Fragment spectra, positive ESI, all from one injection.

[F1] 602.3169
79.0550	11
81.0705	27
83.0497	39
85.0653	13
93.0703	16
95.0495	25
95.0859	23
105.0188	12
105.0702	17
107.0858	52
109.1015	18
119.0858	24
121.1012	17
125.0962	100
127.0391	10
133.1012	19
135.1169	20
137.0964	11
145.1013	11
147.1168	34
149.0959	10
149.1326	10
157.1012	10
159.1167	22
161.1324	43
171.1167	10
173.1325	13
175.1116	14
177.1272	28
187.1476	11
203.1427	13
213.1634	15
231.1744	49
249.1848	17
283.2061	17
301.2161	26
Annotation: Fragments: 231.1744 C16H23O+, 161.1324 C12H17+, 125.0962 C8H13O+, 107.0858 C8H11+. Ion C29H48NO12+, likely [M+NH4]+ of C29H44O12; structure open. (p = 0.94). RT 363 s.

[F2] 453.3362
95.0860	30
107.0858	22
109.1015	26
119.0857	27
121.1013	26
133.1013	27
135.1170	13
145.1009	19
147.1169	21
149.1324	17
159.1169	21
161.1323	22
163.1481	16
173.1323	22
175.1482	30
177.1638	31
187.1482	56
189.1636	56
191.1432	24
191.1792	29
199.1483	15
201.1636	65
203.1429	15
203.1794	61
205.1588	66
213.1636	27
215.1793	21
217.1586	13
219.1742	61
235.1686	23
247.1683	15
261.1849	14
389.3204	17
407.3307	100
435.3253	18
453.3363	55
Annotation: Peaks explained: 407.3307 C29H43O+, 205.1588 C14H21O+. The ion is C30H45O3+. Likely class: Prenol lipids. (p = 1.00). RT 370 s.

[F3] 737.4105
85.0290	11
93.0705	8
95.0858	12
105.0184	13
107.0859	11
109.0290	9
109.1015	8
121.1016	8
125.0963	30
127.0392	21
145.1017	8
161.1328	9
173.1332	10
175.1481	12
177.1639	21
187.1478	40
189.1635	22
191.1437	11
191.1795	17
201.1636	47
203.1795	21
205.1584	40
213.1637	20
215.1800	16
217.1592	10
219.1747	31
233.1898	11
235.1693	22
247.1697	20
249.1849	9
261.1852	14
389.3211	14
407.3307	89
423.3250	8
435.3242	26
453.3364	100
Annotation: Assigned ions: 453.3364 C30H45O3+, 407.3307 C29H43O+, 201.1636 C15H21+, 187.1478 C14H19+. Ion C39H61O13+, likely [M+H]+ of C39H60O13; structure open. (p = 0.97). RT 370 s.

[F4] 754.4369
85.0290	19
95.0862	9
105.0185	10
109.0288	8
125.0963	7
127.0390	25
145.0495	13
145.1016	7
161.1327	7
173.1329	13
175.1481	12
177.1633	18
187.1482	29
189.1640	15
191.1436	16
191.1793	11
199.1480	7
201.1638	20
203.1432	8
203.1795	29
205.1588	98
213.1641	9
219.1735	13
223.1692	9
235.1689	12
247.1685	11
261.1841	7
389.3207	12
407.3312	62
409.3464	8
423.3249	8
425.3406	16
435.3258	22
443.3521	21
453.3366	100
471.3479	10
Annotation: Peaks explained: 453.3366 C30H45O3+, 407.3312 C29H43O+, 205.1588 C14H21O+, 187.1482 C14H19+. Ion C39H64NO13+, likely [M+NH4]+ of C39H60O13; structure open. Likely class: Prenol lipids. (p = 0.99). RT 370 s.

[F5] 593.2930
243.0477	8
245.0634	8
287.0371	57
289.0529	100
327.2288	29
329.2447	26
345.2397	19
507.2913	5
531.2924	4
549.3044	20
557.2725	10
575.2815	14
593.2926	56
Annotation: Assigned ions: 549.3044 C28H46NaO9+, 345.2397 C20H34NaO3+, 329.2447 C20H34NaO2+, 327.2288 C20H32NaO2+, 289.0529 C9H14NaO9+, 287.0371 C9H12NaO9+. Ion C29H46NaO11+, likely [M+Na]+ of C29H46O11; structure open. Likely class: Prenol lipids. (p = 0.94). RT 379 s.

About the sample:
Organism or sample type: Pachypodium succulentum
Acquired on: Orbitrap Fusion
Material: leaf
Setting: botanical garden, adult live plants
Study: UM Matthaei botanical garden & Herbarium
